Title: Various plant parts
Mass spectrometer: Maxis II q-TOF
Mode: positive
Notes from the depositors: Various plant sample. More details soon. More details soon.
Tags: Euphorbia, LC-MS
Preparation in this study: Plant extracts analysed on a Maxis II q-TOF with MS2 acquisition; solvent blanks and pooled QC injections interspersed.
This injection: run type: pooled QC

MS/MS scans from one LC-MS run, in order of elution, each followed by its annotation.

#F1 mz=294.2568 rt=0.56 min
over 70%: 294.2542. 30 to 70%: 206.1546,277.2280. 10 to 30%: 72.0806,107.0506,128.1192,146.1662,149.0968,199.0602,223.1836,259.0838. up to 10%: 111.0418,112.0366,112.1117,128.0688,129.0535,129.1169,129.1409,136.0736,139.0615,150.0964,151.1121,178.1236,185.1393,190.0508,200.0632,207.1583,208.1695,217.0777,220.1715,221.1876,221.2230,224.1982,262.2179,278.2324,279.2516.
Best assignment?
Ion C17H32N3O+, likely [M+H]+ of C17H31N3O; structure open. Likely class: Carboximidic acids and derivatives. (p = 0.96).
Fragment ions: 72.0806 C4H10N+; 107.0506 C7H7O+; 112.1117 C7H14N+; 136.0736 C8H10NO+; 146.1662 C7H20N3+; 149.0968 C10H13O+; 151.1121 C10H15O+; 178.1236 C11H16NO+; 206.1546 C13H20NO+ loss of C4H12N2; 208.1695 C13H22NO+ loss of C4H10N2; 220.1715 C14H22NO+ loss of C3H10N2; 277.2280 C17H29N2O+ loss of NH3; 294.2542 C17H32N3O+ precursor

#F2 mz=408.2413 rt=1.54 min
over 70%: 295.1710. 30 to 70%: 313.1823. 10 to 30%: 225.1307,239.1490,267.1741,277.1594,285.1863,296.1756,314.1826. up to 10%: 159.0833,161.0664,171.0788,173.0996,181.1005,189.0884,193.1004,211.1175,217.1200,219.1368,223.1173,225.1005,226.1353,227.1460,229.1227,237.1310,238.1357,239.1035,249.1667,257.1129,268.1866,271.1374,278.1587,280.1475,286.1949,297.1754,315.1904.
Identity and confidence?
Unknown.

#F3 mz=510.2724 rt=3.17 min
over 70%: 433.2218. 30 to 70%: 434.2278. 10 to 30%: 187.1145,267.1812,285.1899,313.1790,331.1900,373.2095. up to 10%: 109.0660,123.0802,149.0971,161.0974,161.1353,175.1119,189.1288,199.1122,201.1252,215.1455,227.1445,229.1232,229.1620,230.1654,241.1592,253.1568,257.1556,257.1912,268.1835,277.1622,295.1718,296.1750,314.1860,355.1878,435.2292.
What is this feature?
Ion C26H40NO9+, likely [M+NH4]+ of C26H36O9; structure open. (p = 0.95).
Fragment ions: 149.0971 C10H13O+; 229.1232 C15H17O2+; 267.1812 C12H27O6+; 295.1718 C13H27O7+; 313.1790 C20H25O3+; 331.1900 C20H27O4+; 433.2218 C24H33O7+ loss of C2H7NO2

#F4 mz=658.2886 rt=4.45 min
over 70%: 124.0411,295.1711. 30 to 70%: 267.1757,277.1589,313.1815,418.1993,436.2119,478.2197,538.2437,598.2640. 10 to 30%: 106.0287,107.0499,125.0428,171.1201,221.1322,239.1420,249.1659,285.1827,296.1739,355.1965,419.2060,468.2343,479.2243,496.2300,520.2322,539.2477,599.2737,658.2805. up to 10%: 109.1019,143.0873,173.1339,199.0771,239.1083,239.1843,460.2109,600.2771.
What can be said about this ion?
Ion C34H44NO12+, likely [M+H]+ of C34H43NO12; structure open. (p = 0.96).
Fragment ions: 106.0287 C6H4NO+; 107.0499 C7H7O+; 109.1019 C8H13+; 173.1339 C13H17+; 199.0771 C13H11O2+; 221.1322 C17H17+; 239.1083 C16H15O2+; 239.1420 C17H19O+; 249.1659 C19H21+; 267.1757 C19H23O+; 277.1589 C20H21O+; 285.1827 C19H25O2+; 355.1965 C15H31O9+; 418.1993 C26H28NO4+; 419.2060 C23H31O7+; 460.2109 C28H30NO5+; 468.2343 C27H34NO6+; 478.2197 C28H32NO6+; 496.2300 C28H34NO7+; 538.2437 C30H36NO8+; 598.2640 C32H40NO10+ loss of C2H4O2; 600.2771 C32H42NO10+ loss of C2H2O2; 658.2805 C34H44NO12+ precursor

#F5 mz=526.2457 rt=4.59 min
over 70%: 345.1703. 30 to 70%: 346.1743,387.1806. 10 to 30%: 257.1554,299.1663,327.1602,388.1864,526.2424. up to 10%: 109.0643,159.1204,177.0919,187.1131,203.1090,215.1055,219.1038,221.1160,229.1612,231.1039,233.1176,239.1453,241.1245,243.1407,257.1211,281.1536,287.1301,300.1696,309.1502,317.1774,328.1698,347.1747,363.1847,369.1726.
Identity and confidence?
The ion is C29H36NO8+. (p = 0.99).
Fragment ions: 187.1131 C13H15O+; 233.1176 C14H17O3+; 257.1554 C17H21O2+; 281.1536 C19H21O2+; 327.1602 C20H23O4+; 345.1703 C20H25O5+; 369.1726 C22H25O5+; 387.1806 C22H27O6+; 526.2424 C29H36NO8+ precursor

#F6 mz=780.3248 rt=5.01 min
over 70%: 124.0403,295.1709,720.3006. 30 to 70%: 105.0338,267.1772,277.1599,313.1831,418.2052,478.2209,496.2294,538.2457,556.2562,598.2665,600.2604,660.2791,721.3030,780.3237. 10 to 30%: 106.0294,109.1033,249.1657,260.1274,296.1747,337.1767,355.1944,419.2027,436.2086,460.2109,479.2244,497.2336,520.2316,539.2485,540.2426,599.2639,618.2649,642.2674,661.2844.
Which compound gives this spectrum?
Ion C41H50NO14+, likely [M+H]+ of C41H49NO14; structure open. (p = 0.98).
Fragment ions: 105.0338 C7H5O+; 106.0294 C6H4NO+; 124.0403 C6H6NO2+; 249.1657 C19H21+; 260.1274 C15H18NO3+; 267.1772 C12H27O6+; 277.1599 C20H21O+; 295.1709 C20H23O2+; 313.1831 C13H29O8+; 337.1767 C22H25O3+; 355.1944 C15H31O9+; 436.2086 C26H30NO5+; 460.2109 C28H30NO5+; 478.2209 C28H32NO6+; 496.2294 C28H34NO7+; 598.2665 C32H40NO10+; 600.2604 C35H38NO8+; 618.2649 C35H40NO9+; 660.2791 C37H42NO10+; 661.2844 C34H45O13+; 720.3006 C39H46NO12+ loss of C2H4O2; 780.3237 C41H50NO14+ precursor

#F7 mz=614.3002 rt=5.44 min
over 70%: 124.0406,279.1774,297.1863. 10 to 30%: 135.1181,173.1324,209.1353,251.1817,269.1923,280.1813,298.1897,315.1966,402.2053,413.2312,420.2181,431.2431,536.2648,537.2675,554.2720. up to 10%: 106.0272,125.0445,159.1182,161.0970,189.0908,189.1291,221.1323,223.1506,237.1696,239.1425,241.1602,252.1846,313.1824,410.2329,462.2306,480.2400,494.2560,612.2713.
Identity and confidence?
Unknown.

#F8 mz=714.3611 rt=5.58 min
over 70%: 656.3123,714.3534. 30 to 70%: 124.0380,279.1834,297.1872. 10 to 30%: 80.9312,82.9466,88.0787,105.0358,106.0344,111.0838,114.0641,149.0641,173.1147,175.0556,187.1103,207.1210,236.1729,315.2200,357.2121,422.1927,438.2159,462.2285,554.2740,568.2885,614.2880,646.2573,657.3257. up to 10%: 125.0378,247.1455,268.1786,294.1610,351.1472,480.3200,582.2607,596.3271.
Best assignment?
Unassigned.

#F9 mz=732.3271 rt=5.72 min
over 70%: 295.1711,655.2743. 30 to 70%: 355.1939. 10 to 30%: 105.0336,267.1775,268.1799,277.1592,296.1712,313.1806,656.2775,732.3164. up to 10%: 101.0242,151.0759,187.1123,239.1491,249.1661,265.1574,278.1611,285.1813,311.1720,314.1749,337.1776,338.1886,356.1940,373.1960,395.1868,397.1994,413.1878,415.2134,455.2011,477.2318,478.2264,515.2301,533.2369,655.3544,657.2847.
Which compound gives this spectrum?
Ion C37H50NO14+, likely [M+NH4]+ of C37H46O14; structure open. Likely class: Carboxylic acids and derivatives. (p = 0.98).
Fragment ions: 105.0336 C7H5O+; 151.0759 C9H11O2+; 187.1123 C13H15O+; 249.1661 C19H21+; 267.1775 C12H27O6+; 277.1592 C20H21O+; 285.1813 C19H25O2+; 296.1712 C12H26NO7+; 313.1806 C20H25O3+; 337.1776 C22H25O3+; 356.1940 C14H30NO9+; 397.1994 C24H29O5+; 455.2011 C26H31O7+; 533.2369 C28H37O10+; 655.2743 C35H43O12+ loss of C2H7NO2; 657.2847 C35H45O12+ loss of C2H5NO2; 732.3164 C37H50NO14+ precursor

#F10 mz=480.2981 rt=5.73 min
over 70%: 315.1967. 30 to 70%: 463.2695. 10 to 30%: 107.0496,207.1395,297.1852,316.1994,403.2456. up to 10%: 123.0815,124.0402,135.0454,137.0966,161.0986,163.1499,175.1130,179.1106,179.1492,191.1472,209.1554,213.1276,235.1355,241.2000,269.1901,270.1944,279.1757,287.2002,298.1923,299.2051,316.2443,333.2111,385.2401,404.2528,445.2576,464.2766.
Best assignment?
Ion C26H42NO7+, likely [M+NH4]+ of C26H38O7; structure open. Likely class: Prenol lipids. (p = 0.97).
Fragment ions: 107.0496 C7H7O+; 123.0815 C8H11O+; 135.0454 C8H7O2+; 207.1395 C13H19O2+; 269.1901 C19H25O+; 287.2002 C19H27O2+; 315.1967 C20H27O3+; 403.2456 C24H35O5+ loss of C2H7NO2; 463.2695 C26H39O7+ loss of NH3

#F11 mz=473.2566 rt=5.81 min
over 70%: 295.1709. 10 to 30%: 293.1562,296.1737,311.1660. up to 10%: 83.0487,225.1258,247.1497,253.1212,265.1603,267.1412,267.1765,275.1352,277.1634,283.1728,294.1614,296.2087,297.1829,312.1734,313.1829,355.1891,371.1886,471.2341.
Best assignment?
Not annotated.

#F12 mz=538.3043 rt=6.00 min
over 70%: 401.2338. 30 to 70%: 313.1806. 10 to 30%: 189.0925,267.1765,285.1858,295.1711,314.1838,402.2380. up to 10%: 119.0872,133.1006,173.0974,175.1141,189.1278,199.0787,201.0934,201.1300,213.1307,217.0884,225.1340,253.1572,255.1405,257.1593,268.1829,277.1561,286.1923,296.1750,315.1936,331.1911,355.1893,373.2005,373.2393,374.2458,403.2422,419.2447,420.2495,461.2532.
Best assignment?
Ion C28H44NO9+, likely [M+NH4]+ of C28H40O9; structure open. Likely class: Prenol lipids. (p = 0.98).
Fragment ions: 173.0974 C12H13O+; 189.0925 C12H13O2+; 199.0787 C6H15O7+; 277.1561 C20H21O+; 285.1858 C19H25O2+; 313.1806 C20H25O3+; 331.1911 C20H27O4+; 401.2338 C24H33O5+; 461.2532 C26H37O7+ loss of C2H7NO2

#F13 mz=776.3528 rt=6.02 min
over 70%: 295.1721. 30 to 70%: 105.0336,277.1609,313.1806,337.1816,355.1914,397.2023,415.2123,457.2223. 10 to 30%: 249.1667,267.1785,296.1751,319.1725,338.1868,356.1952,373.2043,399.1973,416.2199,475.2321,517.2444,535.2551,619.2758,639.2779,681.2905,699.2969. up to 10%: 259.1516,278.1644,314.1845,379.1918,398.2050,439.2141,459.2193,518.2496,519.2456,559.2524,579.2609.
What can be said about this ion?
The ion is C39H54NO15+. (p = 0.99).
Fragment ions: 105.0336 C7H5O+; 249.1667 C12H25O5+; 259.1516 C13H23O5+; 267.1785 C12H27O6+; 313.1806 C20H25O3+; 319.1725 C15H27O7+; 416.2199 C27H30NO3+; 519.2456 C24H39O12+; 619.2758 C32H43O12+; 639.2779 C35H43O11+; 681.2905 C37H45O12+ loss of C2H9NO3; 699.2969 C37H47O13+ loss of C2H7NO2

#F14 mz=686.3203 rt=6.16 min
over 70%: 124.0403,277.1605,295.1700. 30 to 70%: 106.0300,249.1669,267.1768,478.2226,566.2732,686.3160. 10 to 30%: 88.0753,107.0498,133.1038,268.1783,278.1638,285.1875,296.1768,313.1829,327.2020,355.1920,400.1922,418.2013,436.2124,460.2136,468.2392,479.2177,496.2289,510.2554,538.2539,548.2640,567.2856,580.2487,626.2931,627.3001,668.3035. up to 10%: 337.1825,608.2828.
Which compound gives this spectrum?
Ion C36H48NO12+, likely [M+H]+ of C36H47NO12; structure open. (p = 0.98).
Fragment ions: 88.0753 C4H10NO+; 106.0300 C6H4NO+; 107.0498 C7H7O+; 124.0403 C6H6NO2+; 249.1669 C12H25O5+; 277.1605 C20H21O+; 285.1875 C19H25O2+; 295.1700 C20H23O2+; 327.2020 C14H31O8+; 496.2289 C28H34NO7+; 510.2554 C22H40NO12+; 538.2539 C34H36NO5+; 566.2732 C32H40NO8+; 580.2487 C32H38NO9+; 608.2828 C34H42NO9+ loss of C2H6O3; 626.2931 C34H44NO10+ loss of C2H4O2; 668.3035 C36H46NO11+ loss of H2O; 686.3160 C36H48NO12+ precursor

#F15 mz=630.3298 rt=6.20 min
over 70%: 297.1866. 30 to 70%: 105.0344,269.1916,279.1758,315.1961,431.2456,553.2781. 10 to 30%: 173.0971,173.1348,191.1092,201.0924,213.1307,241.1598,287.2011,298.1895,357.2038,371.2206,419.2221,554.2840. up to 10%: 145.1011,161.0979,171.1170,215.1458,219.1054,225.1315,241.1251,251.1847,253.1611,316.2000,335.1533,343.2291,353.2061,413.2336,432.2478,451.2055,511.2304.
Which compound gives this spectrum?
The ion is C34H48NO10+. Likely class: Carboxylic acids and derivatives. (p = 1.00).
Fragment ions: 105.0344 C7H5O+; 145.1011 C11H13+; 171.1170 C13H15+; 173.0971 C12H13O+; 201.0924 C13H13O2+; 225.1315 C9H21O6+; 241.1251 C9H21O7+; 241.1598 C17H21O+; 251.1847 C12H27O5+; 269.1916 C19H25O+; 279.1758 C20H23O+; 287.2011 C19H27O2+; 315.1961 C20H27O3+; 357.2038 C22H29O4+; 371.2206 C23H31O4+; 451.2055 C27H31O6+; 511.2304 C29H35O8+; 553.2781 C32H41O8+ loss of C2H7NO2

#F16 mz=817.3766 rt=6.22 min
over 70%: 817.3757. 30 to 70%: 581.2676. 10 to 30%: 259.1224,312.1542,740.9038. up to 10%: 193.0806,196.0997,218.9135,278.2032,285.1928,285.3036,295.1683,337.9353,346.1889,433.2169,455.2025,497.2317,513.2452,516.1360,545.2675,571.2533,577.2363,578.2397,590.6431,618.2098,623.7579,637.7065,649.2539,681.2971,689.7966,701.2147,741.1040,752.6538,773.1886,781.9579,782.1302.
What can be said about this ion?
The ion is C41H57N2O15+. This ion alone may not settle the call. (p = 0.92).
Fragment ions: 193.0806 C6H13N2O5+; 259.1224 C18H15N2+; 295.1683 C20H23O2+; 516.1360 C21H26NO14+; 618.2098 C30H36NO13+; 817.3757 C41H57N2O15+ precursor

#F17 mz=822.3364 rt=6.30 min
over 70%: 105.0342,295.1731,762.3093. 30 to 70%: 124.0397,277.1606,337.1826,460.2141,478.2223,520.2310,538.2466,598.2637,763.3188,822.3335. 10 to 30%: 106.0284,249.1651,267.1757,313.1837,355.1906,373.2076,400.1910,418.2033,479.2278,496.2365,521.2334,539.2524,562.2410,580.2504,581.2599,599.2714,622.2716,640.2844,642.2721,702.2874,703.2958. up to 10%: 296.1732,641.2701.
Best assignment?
Ion C43H52NO15+, likely [M+H]+ of C43H51NO15; structure open. (p = 0.99).
Fragment ions: 105.0342 C7H5O+; 106.0284 C6H4NO+; 124.0397 C6H6NO2+; 249.1651 C19H21+; 267.1757 C19H23O+; 277.1606 C20H21O+; 295.1731 C13H27O7+; 296.1732 C12H26NO7+; 313.1837 C13H29O8+; 355.1906 C22H27O4+; 373.2076 C15H33O10+; 520.2310 C30H34NO7+; 562.2410 C32H36NO8+; 580.2504 C32H38NO9+; 581.2599 C29H41O12+; 640.2844 C38H42NO8+; 641.2701 C38H41O9+; 702.2874 C39H44NO11+; 703.2958 C36H47O14+; 762.3093 C41H48NO13+ loss of C2H4O2; 822.3335 C43H52NO15+ precursor

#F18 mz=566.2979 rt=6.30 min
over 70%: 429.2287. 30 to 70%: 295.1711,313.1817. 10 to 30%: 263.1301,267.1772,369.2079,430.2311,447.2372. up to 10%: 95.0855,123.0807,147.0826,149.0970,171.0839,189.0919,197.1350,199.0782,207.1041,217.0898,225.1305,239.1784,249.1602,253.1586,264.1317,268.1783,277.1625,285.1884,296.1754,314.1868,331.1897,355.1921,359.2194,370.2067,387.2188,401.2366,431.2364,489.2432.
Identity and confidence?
The ion is C29H44NO10+. (p = 1.00).
Fragment ions: 123.0807 C8H11O+; 189.0919 C12H13O2+; 267.1772 C12H27O6+; 277.1625 C13H25O6+; 359.2194 C22H31O4+; 429.2287 C25H33O6+; 447.2372 C25H35O7+; 489.2432 C27H37O8+ loss of C2H7NO2
